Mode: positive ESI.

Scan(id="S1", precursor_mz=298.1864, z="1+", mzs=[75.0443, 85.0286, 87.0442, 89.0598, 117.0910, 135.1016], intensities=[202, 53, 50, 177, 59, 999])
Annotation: Ion C12H28NO7+, likely [M+NH4]+ of C12H24O7; structure open. It comes off at 191 s.
Assigned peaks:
- 75.0443 = C3H7O2+
- 85.0286 = C4H5O2+
- 87.0442 = C4H7O2+
- 89.0598 = C4H9O2+
- 117.0910 = C6H13O2+
- 135.1016 = C6H15O3+

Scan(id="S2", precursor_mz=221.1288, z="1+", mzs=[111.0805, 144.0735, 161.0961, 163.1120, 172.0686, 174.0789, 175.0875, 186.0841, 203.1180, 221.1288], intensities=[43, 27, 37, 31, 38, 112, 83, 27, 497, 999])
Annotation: Ion C12H17N2O2+, likely [M+H]+ of C12H16N2O2; structure open. It comes off at 198 s.
Assigned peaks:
- 111.0805 = C7H11O+
- 161.0961 = C11H13O+
- 163.1120 = C11H15O+
- 174.0789 = C10H10N2O+•
- 175.0875 = C10H11N2O+
- 203.1180 = C12H15N2O+
- 221.1288 = C12H17N2O2+ (precursor)

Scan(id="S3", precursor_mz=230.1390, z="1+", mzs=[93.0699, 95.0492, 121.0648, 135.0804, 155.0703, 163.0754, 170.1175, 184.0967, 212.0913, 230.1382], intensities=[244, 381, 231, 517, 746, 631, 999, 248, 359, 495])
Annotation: The ion is C11H20NO4+. It comes off at 207 s.
Assigned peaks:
- 93.0699 = C7H9+
- 95.0492 = C6H7O+
- 121.0648 = C8H9O+
- 155.0703 = C8H11O3+
- 163.0754 = C10H11O2+
- 170.1175 = C9H16NO2+
- 184.0967 = C9H14NO3+
- 230.1382 = C11H20NO4+ (precursor)

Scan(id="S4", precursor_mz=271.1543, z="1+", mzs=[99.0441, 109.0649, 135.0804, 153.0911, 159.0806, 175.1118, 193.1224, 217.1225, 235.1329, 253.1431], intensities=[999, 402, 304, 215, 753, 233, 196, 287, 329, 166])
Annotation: The ion is C14H23O5+. It comes off at 192 s.
Assigned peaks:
- 99.0441 = C5H7O2+
- 109.0649 = C7H9O+
- 153.0911 = C9H13O2+
- 159.0806 = C11H11O+
- 175.1118 = C12H15O+
- 193.1224 = C12H17O2+
- 217.1225 = C14H17O2+
- 235.1329 = C14H19O3+
- 253.1431 = C14H21O4+

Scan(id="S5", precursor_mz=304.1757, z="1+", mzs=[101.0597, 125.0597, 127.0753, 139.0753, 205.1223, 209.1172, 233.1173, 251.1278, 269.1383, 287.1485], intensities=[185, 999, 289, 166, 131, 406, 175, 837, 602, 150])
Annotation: Ion C14H26NO6+, likely [M+NH4]+ of C14H22O6; structure open. It comes off at 208 s.
Assigned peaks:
- 101.0597 = C5H9O2+
- 125.0597 = C7H9O2+
- 127.0753 = C7H11O2+
- 139.0753 = C8H11O2+
- 205.1223 = C13H17O2+
- 209.1172 = C12H17O3+
- 233.1173 = C14H17O3+
- 251.1278 = C14H19O4+
- 269.1383 = C14H21O5+
- 287.1485 = C14H23O6+

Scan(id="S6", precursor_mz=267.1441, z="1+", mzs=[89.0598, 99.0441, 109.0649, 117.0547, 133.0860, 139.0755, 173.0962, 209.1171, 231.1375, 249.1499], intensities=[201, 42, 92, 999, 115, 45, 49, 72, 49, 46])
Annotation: Ion C11H23O7+, likely [M+H]+ of C11H22O7; structure open. It comes off at 203 s.
Assigned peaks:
- 89.0598 = C4H9O2+
- 99.0441 = C5H7O2+
- 109.0649 = C7H9O+
- 117.0547 = C5H9O3+
- 139.0755 = C8H11O2+

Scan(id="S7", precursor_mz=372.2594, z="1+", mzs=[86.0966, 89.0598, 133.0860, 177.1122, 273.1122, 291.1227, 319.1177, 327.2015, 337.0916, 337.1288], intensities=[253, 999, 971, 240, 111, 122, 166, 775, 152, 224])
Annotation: The ion is C16H38NO8+. Likely class: Organooxygen compounds. It comes off at 200 s.
Assigned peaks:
- 89.0598 = C4H9O2+
- 177.1122 = C8H17O4+
- 327.2015 = C14H31O8+

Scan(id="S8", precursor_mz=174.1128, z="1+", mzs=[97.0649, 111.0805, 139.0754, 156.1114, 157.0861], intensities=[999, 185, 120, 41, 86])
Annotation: Ion C8H16NO3+, likely [M+NH4]+ of C8H12O3; structure open. It comes off at 180 s.
Assigned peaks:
- 97.0649 = C6H9O+
- 111.0805 = C7H11O+
- 139.0754 = C8H11O2+
- 157.0861 = C8H13O3+

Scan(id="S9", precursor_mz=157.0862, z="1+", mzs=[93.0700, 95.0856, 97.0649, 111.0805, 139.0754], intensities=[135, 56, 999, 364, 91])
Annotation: The ion is C8H13O3+. It comes off at 177 s.
Assigned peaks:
- 93.0700 = C7H9+
- 95.0856 = C7H11+
- 97.0649 = C6H9O+
- 111.0805 = C7H11O+
- 139.0754 = C8H11O2+

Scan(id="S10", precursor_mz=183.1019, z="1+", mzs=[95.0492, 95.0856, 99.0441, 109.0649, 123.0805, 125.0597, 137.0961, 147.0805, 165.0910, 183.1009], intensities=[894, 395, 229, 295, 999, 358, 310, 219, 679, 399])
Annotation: The ion is C10H15O3+. It comes off at 178 s.
Assigned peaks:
- 95.0492 = C6H7O+
- 95.0856 = C7H11+
- 99.0441 = C5H7O2+
- 109.0649 = C7H9O+
- 125.0597 = C7H9O2+
- 137.0961 = C9H13O+
- 147.0805 = C10H11O+
- 165.0910 = C10H13O2+
- 183.1009 = C10H15O3+ (precursor)

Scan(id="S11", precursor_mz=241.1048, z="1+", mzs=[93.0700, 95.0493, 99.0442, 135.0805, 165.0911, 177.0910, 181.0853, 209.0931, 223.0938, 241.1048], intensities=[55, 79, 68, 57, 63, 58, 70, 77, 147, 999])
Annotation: The ion is C10H18NaO5+. Another ion of the same compound would help confirm this. It comes off at 183 s.
Assigned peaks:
- 93.0700 = C7H9+
- 95.0493 = C6H7O+
- 99.0442 = C5H7O2+
- 165.0911 = C10H13O2+
- 181.0853 = C10H13O3+
- 223.0938 = C10H16NaO4+
- 241.1048 = C10H18NaO5+ (precursor)

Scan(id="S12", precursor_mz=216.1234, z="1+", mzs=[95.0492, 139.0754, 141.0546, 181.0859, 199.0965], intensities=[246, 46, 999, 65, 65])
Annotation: Ion C10H18NO4+, likely [M+NH4]+ of C10H14O4; structure open. It comes off at 203 s.
Assigned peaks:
- 95.0492 = C6H7O+
- 139.0754 = C8H11O2+
- 141.0546 = C7H9O3+
- 181.0859 = C10H13O3+
- 199.0965 = C10H15O4+

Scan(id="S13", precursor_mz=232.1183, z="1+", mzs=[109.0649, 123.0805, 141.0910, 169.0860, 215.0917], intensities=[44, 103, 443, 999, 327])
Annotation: The ion is C10H18NO5+. It comes off at 194 s.
Assigned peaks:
- 109.0649 = C7H9O+
- 141.0910 = C8H13O2+
- 169.0860 = C9H13O3+
- 215.0917 = C10H15O5+

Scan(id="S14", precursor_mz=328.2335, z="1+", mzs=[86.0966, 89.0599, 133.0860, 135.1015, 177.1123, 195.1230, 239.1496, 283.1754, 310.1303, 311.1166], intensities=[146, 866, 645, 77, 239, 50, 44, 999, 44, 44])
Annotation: Ion C14H34NO7+, likely [M+NH4]+ of C14H30O7; structure open. Likely class: Organooxygen compounds. It comes off at 177 s.
Assigned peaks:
- 89.0599 = C4H9O2+
- 135.1015 = C6H15O3+
- 177.1123 = C8H17O4+
- 195.1230 = C8H19O5+
- 239.1496 = C10H23O6+
- 283.1754 = C12H27O7+

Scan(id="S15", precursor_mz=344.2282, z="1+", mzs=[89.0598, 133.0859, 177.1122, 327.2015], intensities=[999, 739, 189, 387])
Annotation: heptaethylene glycol, OCCOCCOCCOCCOCCOCCOCCO; C14H30O8, [M+NH4]+. No standard was run. It comes off at 199 s.
Ranked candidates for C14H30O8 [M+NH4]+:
- heptaethylene glycol, OCCOCCOCCOCCOCCOCCOCCO 0.96
- other 0.04
Assigned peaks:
- 89.0598 = C4H9O2+
- 177.1122 = C8H17O4+
- 327.2015 = C14H31O8+

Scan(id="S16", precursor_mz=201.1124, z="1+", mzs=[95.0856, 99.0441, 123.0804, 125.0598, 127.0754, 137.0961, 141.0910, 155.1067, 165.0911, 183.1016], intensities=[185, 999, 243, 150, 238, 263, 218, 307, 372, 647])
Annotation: Ion C10H17O4+, likely [M+H]+ of C10H16O4; structure open. It comes off at 196 s.
Ranked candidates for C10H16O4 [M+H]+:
- 6,9-dioxo-decanoic acid, CC(=O)CCC(=O)CCCCC(=O)O 0.31
- other 0.69
Assigned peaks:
- 95.0856 = C7H11+
- 99.0441 = C5H7O2+
- 125.0598 = C7H9O2+
- 127.0754 = C7H11O2+
- 137.0961 = C9H13O+
- 141.0910 = C8H13O2+
- 155.1067 = C9H15O2+
- 165.0911 = C10H13O2+
- 183.1016 = C10H15O3+

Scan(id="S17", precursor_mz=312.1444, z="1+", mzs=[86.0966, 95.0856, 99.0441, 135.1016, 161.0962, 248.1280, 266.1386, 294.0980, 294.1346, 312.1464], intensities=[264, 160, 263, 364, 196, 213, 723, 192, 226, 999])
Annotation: No confident match or formula. It comes off at 206 s.

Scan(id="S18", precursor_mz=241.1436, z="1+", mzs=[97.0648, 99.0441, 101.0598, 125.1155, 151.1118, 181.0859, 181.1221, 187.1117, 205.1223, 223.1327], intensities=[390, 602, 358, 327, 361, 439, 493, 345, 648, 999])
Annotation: The ion is C13H21O4+. It comes off at 206 s.
Ranked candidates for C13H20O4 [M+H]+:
- tridecane-2,5,8,11-tetrone, CCC(=O)CCC(=O)CCC(=O)CCC(C)=O 0.10
- tridecane-2,5,8,12-tetrone, CC(=O)CCCC(=O)CCC(=O)CCC(C)=O 0.06
- tridecane-2,5,9,12-tetrone, CC(=O)CCC(=O)CCCC(=O)CCC(C)=O 0.06
- other 0.78
Assigned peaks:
- 97.0648 = C6H9O+
- 99.0441 = C5H7O2+
- 101.0598 = C5H9O2+
- 151.1118 = C10H15O+
- 181.0859 = C10H13O3+
- 181.1221 = C11H17O2+
- 187.1117 = C13H15O+
- 205.1223 = C13H17O2+
- 223.1327 = C13H19O3+

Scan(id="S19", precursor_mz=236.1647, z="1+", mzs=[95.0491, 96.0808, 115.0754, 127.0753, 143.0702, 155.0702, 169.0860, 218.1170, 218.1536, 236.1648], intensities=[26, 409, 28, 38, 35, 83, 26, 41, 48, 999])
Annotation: The ion is C14H22NO2+. It comes off at 207 s.
Assigned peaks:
- 95.0491 = C6H7O+
- 96.0808 = C6H10N+
- 115.0754 = C6H11O2+
- 127.0753 = C7H11O2+
- 218.1536 = C14H20NO+
- 236.1648 = C14H22NO2+ (precursor)

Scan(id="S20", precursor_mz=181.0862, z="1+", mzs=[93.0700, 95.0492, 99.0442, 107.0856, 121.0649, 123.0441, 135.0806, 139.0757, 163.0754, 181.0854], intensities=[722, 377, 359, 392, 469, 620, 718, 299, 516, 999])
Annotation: The ion is C10H13O3+. It comes off at 179 s.
Assigned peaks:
- 93.0700 = C7H9+
- 95.0492 = C6H7O+
- 99.0442 = C5H7O2+
- 107.0856 = C8H11+
- 121.0649 = C8H9O+
- 123.0441 = C7H7O2+
- 139.0757 = C8H11O2+
- 163.0754 = C10H11O2+
- 181.0854 = C10H13O3+ (precursor)

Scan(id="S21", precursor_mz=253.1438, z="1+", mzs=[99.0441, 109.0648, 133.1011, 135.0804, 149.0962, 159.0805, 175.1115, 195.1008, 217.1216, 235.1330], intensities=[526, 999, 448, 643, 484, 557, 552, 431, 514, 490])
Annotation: The ion is C14H21O4+. It comes off at 199 s.
Assigned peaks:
- 99.0441 = C5H7O2+
- 109.0648 = C7H9O+
- 159.0805 = C11H11O+
- 175.1115 = C12H15O+
- 195.1008 = C11H15O3+
- 217.1216 = C14H17O2+
- 235.1330 = C14H19O3+

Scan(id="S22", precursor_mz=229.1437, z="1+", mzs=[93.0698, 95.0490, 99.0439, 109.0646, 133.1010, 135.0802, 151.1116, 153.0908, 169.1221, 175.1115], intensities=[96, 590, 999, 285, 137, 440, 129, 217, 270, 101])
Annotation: Ion C12H21O4+, likely [M+H]+ of C12H20O4; structure open. It comes off at 209 s.
Assigned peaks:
- 93.0698 = C7H9+
- 95.0490 = C6H7O+
- 99.0439 = C5H7O2+
- 109.0646 = C7H9O+
- 151.1116 = C10H15O+
- 153.0908 = C9H13O2+
- 169.1221 = C10H17O2+
- 175.1115 = C12H15O+

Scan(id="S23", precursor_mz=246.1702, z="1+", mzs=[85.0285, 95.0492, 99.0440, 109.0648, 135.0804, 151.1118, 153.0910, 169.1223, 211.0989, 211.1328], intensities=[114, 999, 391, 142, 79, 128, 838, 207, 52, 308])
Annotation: The ion is C12H24NO4+. It comes off at 202 s.
Assigned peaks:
- 85.0285 = C4H5O2+
- 95.0492 = C6H7O+
- 99.0440 = C5H7O2+
- 109.0648 = C7H9O+
- 151.1118 = C10H15O+
- 153.0910 = C9H13O2+
- 169.1223 = C10H17O2+
- 211.1328 = C12H19O3+

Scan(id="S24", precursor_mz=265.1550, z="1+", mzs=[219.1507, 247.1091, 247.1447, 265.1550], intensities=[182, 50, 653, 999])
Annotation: The ion is C14H21N2O3+. It comes off at 194 s.
Assigned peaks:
- 247.1447 = C14H19N2O2+
- 265.1550 = C14H21N2O3+ (precursor)

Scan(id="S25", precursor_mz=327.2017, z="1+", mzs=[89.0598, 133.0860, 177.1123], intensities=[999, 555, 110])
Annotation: The ion is C14H31O8+. It comes off at 197 s.
Assigned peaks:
- 89.0598 = C4H9O2+
- 177.1123 = C8H17O4+

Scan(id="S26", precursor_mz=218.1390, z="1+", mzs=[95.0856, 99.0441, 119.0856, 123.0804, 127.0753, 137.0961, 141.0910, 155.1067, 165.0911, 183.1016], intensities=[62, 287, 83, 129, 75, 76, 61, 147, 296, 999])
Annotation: Ion C10H20NO4+, likely [M+NH4]+ of C10H16O4; structure open. It comes off at 202 s.
Ranked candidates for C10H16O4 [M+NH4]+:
- 6,9-dioxo-decanoic acid, CC(=O)CCC(=O)CCCCC(=O)O 0.18
- other 0.82
Assigned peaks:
- 95.0856 = C7H11+
- 99.0441 = C5H7O2+
- 119.0856 = C9H11+
- 127.0753 = C7H11O2+
- 137.0961 = C9H13O+
- 141.0910 = C8H13O2+
- 155.1067 = C9H15O2+
- 165.0911 = C10H13O2+
- 183.1016 = C10H15O3+

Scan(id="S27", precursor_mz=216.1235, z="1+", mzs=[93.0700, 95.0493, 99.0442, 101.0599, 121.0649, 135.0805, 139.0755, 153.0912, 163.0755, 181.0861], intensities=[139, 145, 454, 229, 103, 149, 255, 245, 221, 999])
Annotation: Ion C10H18NO4+, likely [M+NH4]+ of C10H14O4; structure open. It comes off at 177 s.
Ranked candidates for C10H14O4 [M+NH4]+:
- 1-(2-methyl-5-oxooxolan-2-yl)pentane-1,4-dione, CC(=O)CCC(=O)C1(C)CCC(=O)O1 0.20
- CC1C2OC3(C)CC(=O)C1CC3(O)O2 0.03
- other 0.77
Assigned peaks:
- 93.0700 = C7H9+
- 95.0493 = C6H7O+
- 99.0442 = C5H7O2+
- 101.0599 = C5H9O2+
- 121.0649 = C8H9O+
- 139.0755 = C8H11O2+
- 153.0912 = C9H13O2+
- 163.0755 = C10H11O2+
- 181.0861 = C10H13O3+

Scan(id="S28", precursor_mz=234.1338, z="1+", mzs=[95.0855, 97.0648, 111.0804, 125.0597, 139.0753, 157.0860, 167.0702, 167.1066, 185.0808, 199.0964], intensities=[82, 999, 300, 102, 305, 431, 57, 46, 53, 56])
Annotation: The ion is C10H20NO5+. It comes off at 208 s.
Assigned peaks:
- 95.0855 = C7H11+
- 97.0648 = C6H9O+
- 111.0804 = C7H11O+
- 125.0597 = C7H9O2+
- 139.0753 = C8H11O2+
- 157.0860 = C8H13O3+
- 167.0702 = C9H11O3+
- 185.0808 = C9H13O4+
- 199.0964 = C10H15O4+

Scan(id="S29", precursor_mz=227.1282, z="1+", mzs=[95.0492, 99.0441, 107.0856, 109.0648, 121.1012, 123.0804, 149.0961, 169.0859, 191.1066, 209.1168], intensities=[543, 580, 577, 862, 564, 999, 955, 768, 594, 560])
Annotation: The ion is C12H19O4+. It comes off at 198 s.
Assigned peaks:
- 95.0492 = C6H7O+
- 99.0441 = C5H7O2+
- 107.0856 = C8H11+
- 109.0648 = C7H9O+
- 169.0859 = C9H13O3+
- 191.1066 = C12H15O2+
- 209.1168 = C12H17O3+

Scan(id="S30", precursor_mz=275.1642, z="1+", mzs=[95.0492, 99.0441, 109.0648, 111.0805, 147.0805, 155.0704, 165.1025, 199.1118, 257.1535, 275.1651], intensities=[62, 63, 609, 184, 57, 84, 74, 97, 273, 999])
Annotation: The ion is C17H23O3+. It comes off at 208 s.
Assigned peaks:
- 95.0492 = C6H7O+
- 99.0441 = C5H7O2+
- 109.0648 = C7H9O+
- 111.0805 = C7H11O+
- 147.0805 = C10H11O+
- 155.0704 = C8H11O3+
- 199.1118 = C14H15O+
- 257.1535 = C17H21O2+
- 275.1651 = C17H23O3+ (precursor)

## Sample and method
Source given for the study: environmental samples
MS platform: Q Exactive
Preparation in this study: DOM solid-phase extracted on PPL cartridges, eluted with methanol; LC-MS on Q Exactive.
Study design: Non-targeted metabolomics of dissolved organic matter extracted from seawater of a Patagonian fjord. Samples were taken at several stations and depths.
This injection: setting: water depth 12 m; extract: PPL solid-phase extraction, methanol; material: seawater dissolved organic matter (PPL extract)
Dataset: DOM - Patagonia Fjord
Accession: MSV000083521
